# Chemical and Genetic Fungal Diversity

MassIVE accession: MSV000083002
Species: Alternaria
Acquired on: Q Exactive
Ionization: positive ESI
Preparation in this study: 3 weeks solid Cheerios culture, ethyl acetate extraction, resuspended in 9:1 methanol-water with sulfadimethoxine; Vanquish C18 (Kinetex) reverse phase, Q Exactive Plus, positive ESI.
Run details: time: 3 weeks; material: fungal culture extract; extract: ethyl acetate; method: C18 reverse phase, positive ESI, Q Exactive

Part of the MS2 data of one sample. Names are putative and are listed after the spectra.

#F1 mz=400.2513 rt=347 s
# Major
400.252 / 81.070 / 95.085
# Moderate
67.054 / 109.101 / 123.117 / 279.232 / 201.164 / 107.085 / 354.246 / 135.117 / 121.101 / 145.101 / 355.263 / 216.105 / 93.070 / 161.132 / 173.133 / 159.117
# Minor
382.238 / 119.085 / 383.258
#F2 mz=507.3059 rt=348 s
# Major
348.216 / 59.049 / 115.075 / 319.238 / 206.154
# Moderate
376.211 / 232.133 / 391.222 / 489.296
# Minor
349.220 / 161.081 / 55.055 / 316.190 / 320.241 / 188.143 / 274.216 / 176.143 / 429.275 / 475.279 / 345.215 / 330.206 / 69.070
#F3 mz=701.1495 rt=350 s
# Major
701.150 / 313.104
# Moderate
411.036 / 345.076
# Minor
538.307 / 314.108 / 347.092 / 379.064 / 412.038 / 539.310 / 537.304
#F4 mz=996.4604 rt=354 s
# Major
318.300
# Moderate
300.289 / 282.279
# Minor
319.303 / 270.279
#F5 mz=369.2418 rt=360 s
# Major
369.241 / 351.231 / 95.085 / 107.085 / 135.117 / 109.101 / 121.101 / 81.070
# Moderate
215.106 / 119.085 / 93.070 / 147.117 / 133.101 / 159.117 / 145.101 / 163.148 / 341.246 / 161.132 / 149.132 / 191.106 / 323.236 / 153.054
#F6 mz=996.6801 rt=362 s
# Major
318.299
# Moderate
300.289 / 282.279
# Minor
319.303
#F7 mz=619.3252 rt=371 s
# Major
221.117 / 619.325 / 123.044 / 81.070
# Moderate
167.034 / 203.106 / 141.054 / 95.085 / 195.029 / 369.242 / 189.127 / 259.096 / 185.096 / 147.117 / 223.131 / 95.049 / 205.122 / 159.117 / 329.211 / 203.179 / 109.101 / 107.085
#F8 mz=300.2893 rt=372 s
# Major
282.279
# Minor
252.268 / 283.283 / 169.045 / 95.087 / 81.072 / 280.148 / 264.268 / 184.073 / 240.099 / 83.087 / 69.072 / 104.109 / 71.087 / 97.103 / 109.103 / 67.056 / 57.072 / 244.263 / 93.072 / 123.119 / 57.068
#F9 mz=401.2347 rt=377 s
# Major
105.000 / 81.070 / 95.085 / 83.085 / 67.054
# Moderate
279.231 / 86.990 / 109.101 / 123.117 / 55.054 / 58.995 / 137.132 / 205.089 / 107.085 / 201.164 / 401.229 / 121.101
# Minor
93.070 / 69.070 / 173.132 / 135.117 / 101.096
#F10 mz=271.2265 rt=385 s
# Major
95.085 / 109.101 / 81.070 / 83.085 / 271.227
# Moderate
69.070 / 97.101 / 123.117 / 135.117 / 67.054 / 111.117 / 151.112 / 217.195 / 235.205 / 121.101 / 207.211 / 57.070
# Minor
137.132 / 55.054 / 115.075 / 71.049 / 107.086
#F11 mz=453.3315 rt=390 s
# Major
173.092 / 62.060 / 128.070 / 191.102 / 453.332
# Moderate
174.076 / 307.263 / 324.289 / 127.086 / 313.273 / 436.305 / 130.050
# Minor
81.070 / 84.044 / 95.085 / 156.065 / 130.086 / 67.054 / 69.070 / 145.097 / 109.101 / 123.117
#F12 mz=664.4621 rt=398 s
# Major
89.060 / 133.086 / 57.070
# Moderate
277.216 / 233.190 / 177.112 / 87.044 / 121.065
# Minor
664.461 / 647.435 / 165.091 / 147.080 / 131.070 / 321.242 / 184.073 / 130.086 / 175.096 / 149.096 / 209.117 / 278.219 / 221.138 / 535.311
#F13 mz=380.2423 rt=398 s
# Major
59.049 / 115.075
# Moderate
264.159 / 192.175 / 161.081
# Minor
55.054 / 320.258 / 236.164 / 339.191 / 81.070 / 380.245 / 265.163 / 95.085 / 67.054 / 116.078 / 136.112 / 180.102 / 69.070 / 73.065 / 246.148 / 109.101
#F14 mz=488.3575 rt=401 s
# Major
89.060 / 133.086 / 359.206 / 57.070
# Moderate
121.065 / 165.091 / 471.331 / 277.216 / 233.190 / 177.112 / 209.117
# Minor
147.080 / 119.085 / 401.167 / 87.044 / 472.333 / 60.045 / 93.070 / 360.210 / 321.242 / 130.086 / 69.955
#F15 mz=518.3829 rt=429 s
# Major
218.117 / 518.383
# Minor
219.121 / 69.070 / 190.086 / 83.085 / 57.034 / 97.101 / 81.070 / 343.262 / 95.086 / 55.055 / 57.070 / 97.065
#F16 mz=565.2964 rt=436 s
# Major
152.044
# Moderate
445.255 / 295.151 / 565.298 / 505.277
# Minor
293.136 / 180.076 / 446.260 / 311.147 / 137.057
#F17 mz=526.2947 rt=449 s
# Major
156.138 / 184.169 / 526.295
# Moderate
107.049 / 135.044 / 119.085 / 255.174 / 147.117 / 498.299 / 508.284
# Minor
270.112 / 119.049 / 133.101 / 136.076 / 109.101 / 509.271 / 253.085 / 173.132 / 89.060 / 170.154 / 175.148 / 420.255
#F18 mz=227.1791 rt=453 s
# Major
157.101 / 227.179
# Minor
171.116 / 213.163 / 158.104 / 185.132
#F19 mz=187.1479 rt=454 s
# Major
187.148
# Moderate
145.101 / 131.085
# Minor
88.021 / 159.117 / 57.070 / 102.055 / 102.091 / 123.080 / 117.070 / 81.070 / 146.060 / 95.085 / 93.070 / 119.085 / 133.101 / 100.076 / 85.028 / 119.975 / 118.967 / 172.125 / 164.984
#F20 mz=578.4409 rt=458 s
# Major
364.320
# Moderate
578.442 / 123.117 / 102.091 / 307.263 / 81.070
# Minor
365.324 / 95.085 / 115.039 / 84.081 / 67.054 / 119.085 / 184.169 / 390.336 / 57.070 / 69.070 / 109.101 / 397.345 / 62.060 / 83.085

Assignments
F1 (400.2513): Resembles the [M+H]+ spectrum of FA 18:3 methyl ester (m/z 293.2475); the precursor differs by +C2H5NO2S. 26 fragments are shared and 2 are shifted. Formula C21H37NO4S, [M+H]+. Treat the relationship as a lead only.
Annotated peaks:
  400.252 precursor
  216.105 C10H18NO2S+
  173.133 C13H17+
  161.132 C12H17+
  159.117 C12H15+
  145.101 C11H13+
  135.117 C10H15+
  123.117 C9H15+
  119.085 C9H11+
  109.101 C8H13+
  107.085 C8H11+
  95.085 C7H11+
  93.070 C7H9+
  81.070 C6H9+
  67.054 C5H7+
F2 (507.3059): C27H43N2O7+; most likely C27H42N2O7 as [M+H]+. No structure assigned. Class: Carboxylic acids and derivatives.
Annotated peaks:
  489.296 C27H41N2O6+ (loss of H2O)
  475.279 C26H39N2O6+ (loss of CH4O)
  429.275 C25H37N2O4+ (loss of C2H6O3)
  391.222 C21H31N2O5+
  376.211 C21H30NO5+
  348.216 C20H30NO4+
  330.206 C20H28NO3+
  319.238 C19H31N2O2+
  316.190 C19H26NO3+
  274.216 C18H28NO+
  232.133 C14H18NO2+
  206.154 C13H20NO+
  188.143 C13H18N+
  176.143 C12H18N+
  161.081 C7H13O4+
  115.075 C6H11O2+
  69.070 C5H9+
  59.049 C3H7O+
  55.055 C4H7+
F3 (701.1495): No annotation.
F4 (996.4604): Not annotated.
F5 (369.2418): Level 3: related to the [M+H-H2O]+ ion of terpestacin, CC1=CCC2(C)C(=O)C(O)=C(C(C)CO)C2CC=C(C)C(O)CCC(C)=CCC1, with -CH4 (-16.0313 Da). 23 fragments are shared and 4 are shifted. Ion formula C24H33O3+. The formula is firmer than the structure.
Annotated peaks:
  369.241 precursor
  351.231 C24H31O2+ (loss of H2O)
  215.106 C14H15O2+
  163.148 C12H19+
  161.132 C12H17+
  159.117 C12H15+
  149.132 C11H17+
  147.117 C11H15+
  145.101 C11H13+
  135.117 C10H15+
  133.101 C10H13+
  119.085 C9H11+
  109.101 C8H13+
  107.085 C8H11+
  95.085 C7H11+
  93.070 C7H9+
  81.070 C6H9+
F6 (996.6801): No annotation.
F7 (619.3252): Level 4: C37H46O8 | [M+H]+.
Annotated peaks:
  619.325 precursor
  369.242 C24H33O3+
  329.211 C21H29O3+
  259.096 C15H15O4+
  221.117 C13H17O3+
  205.122 C13H17O2+
  203.179 C15H23+
  203.106 C13H15O2+
  195.029 C9H7O5+
  189.127 C13H17O+
  185.096 C13H13O+
  167.034 C8H7O4+
  159.117 C12H15+
  147.117 C11H15+
  141.054 C7H9O3+
  123.044 C7H7O2+
  109.101 C8H13+
  107.085 C8H11+
  95.085 C7H11+
  95.049 C6H7O+
  81.070 C6H9+
F8 (300.2893): Ion formula C18H38NO2+; adduct and structure open.
Annotated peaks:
  282.279 C18H36NO+ (loss of H2O)
  264.268 C18H34N+ (loss of 2 H2O)
  252.268 C17H34N+ (loss of CH4O2)
  244.263 C15H34NO+ (loss of C3H4O)
F9 (401.2347): Best formula C21H36O5S as [M+H]+; not identified further.
Annotated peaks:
  279.231 C18H31O2+
  205.089 C9H17O3S+
  201.164 C15H21+
  173.132 C13H17+
  137.132 C10H17+
  135.117 C10H15+
  123.117 C9H15+
  109.101 C8H13+
  107.085 C8H11+
  105.000 C3H5O2S+
  101.096 C6H13O+
  95.085 C7H11+
  93.070 C7H9+
  86.990 C3H3OS+
  83.085 C6H11+
  81.070 C6H9+
  69.070 C5H9+
  67.054 C5H7+
  58.995 C2H3S+
  55.054 C4H7+
F10 (271.2265): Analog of FA 16:1; mass difference +15.9949, +O. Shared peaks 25, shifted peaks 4. That gives C16H30O3 ([M+H]+). Reads as an extra oxygen (hydroxylated or oxidized form). The link is tentative.
Annotated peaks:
  271.227 precursor
  235.205 C16H27O+ (loss of 2 H2O)
  137.132 C10H17+
  135.117 C10H15+
  123.117 C9H15+
  115.075 C6H11O2+
  111.117 C8H15+
  109.101 C8H13+
  107.086 C8H11+
  97.101 C7H13+
  95.085 C7H11+
  83.085 C6H11+
  81.070 C6H9+
  71.049 C4H7O+
  69.070 C5H9+
  67.054 C5H7+
  57.070 C4H9+
  55.054 C4H7+
F11 (453.3315): C25H45N2O5+; most likely C25H44N2O5 as [M+H]+. No structure assigned.
Annotated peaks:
  453.332 precursor
  436.305 C25H42NO5+ (loss of NH3)
  324.289 C20H38NO2+
  313.273 C19H37O3+
  307.263 C20H35O2+
  191.102 C7H15N2O4+
  174.076 C7H12NO4+
  173.092 C7H13N2O3+
  156.065 C7H10NO3+
  145.097 C6H13N2O2+
  130.086 C6H12NO2+
  130.050 C5H8NO3+
  128.070 C6H10NO2+
  127.086 C6H11N2O+
  123.117 C9H15+
  109.101 C8H13+
  95.085 C7H11+
  84.044 C4H6NO+
  81.070 C6H9+
  69.070 C5H9+
  67.054 C5H7+
  62.060 C2H8NO+
Possible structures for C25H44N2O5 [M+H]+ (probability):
  CCCCCC=CCC=CCCCCCCCC(=O)OCCNC(=O)CCC(N)C(=O)O (in silico): 0.12
  CCCCCC=CCC=CCCCCCCCC(=O)NC(CCC(=O)NCCO)C(=O)O (in silico): 0.03
  other: 0.85
F12 (664.4621): Ion formula C34H66NO11+; adduct and structure open.
Annotated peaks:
  664.461 precursor
  647.435 C34H63O11+ (loss of NH3)
  535.311 C26H47O11+
  321.242 C20H33O3+
  277.216 C18H29O2+
  233.190 C16H25O+
  221.138 C10H21O5+
  209.117 C12H17O3+
  177.112 C8H17O4+
  175.096 C8H15O4+
  165.091 C10H13O2+
  149.096 C10H13O+
  147.080 C10H11O+
  133.086 C6H13O3+
  131.070 C6H11O3+
  121.065 C8H9O+
  89.060 C4H9O2+
  87.044 C4H7O2+
  57.070 C4H9+
F13 (380.2423): Ion formula C21H34NO5+; adduct and structure open.
Annotated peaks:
  380.245 precursor
  264.159 C15H22NO3+
  236.164 C14H22NO2+
  192.175 C13H22N+
  161.081 C7H13O4+
  115.075 C6H11O2+
  95.085 C7H11+
  81.070 C6H9+
  67.054 C5H7+
  59.049 C3H7O+
  55.054 C4H7+
F14 (488.3575): Ion formula C26H50NO7+; adduct and structure open.
Annotated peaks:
  471.331 C26H47O7+ (loss of NH3)
  359.206 C18H31O7+
  233.190 C16H25O+
  209.117 C12H17O3+
  165.091 C10H13O2+
  147.080 C10H11O+
  121.065 C8H9O+
  119.085 C9H11+
  93.070 C7H9+
  87.044 C4H7O2+
  57.070 C4H9+
F15 (518.3829): Best ion formula, uncertain: C31H52NO5+.
Annotated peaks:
  518.383 precursor
  343.262 C23H35O2+
  218.117 C13H16NO2+
  190.086 C11H12NO2+
  97.101 C7H13+
  95.086 C7H11+
  83.085 C6H11+
  81.070 C6H9+
  69.070 C5H9+
  57.034 C3H5O+
F16 (565.2964): No annotation.
F17 (526.2947): Ion formula C34H40NO4+; adduct and structure open.
Annotated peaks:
  526.295 precursor
  508.284 C34H38NO3+ (loss of H2O)
  498.299 C33H40NO3+ (loss of CO)
  270.112 C16H16NO3+
  255.174 C18H23O+
  253.085 C16H13O3+
  184.169 C11H22NO+
  175.148 C13H19+
  173.132 C13H17+
  170.154 C10H20NO+
  156.138 C9H18NO+
  147.117 C11H15+
  136.076 C8H10NO+
  135.044 C8H7O2+
  133.101 C10H13+
  119.085 C9H11+
  119.049 C8H7O+
  109.101 C8H13+
  107.049 C7H7O+
F18 (227.1791): Ion formula C17H23+; adduct and structure open.
Annotated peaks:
  227.179 precursor
  213.163 C16H21+ (loss of CH2)
  171.116 C13H15+ (loss of C4H8)
  157.101 C12H13+ (loss of C5H10)
F19 (187.1479): Ion formula C14H19+; adduct and structure open.
Annotated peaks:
  187.148 precursor
  159.117 C12H15+ (loss of C2H4)
  145.101 C11H13+ (loss of C3H6)
  133.101 C10H13+ (loss of C4H6)
  131.085 C10H11+ (loss of C4H8)
  119.085 C9H11+ (loss of C5H8)
  117.070 C9H9+ (loss of C5H10)
  95.085 C7H11+ (loss of C7H8)
  93.070 C7H9+ (loss of C7H10)
  81.070 C6H9+
  57.070 C4H9+
F20 (578.4409): Best ion formula, uncertain: C34H60NO6+.
Annotated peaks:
  578.442 precursor
  390.336 C25H44NO2+
  364.320 C23H42NO2+
  307.263 C20H35O2+
  184.169 C11H22NO+
  123.117 C9H15+
  119.085 C9H11+
  115.039 C5H7O3+
  102.091 C5H12NO+
  95.085 C7H11+
  84.081 C5H10N+
  81.070 C6H9+
  69.070 C5H9+
  67.054 C5H7+
  57.070 C4H9+
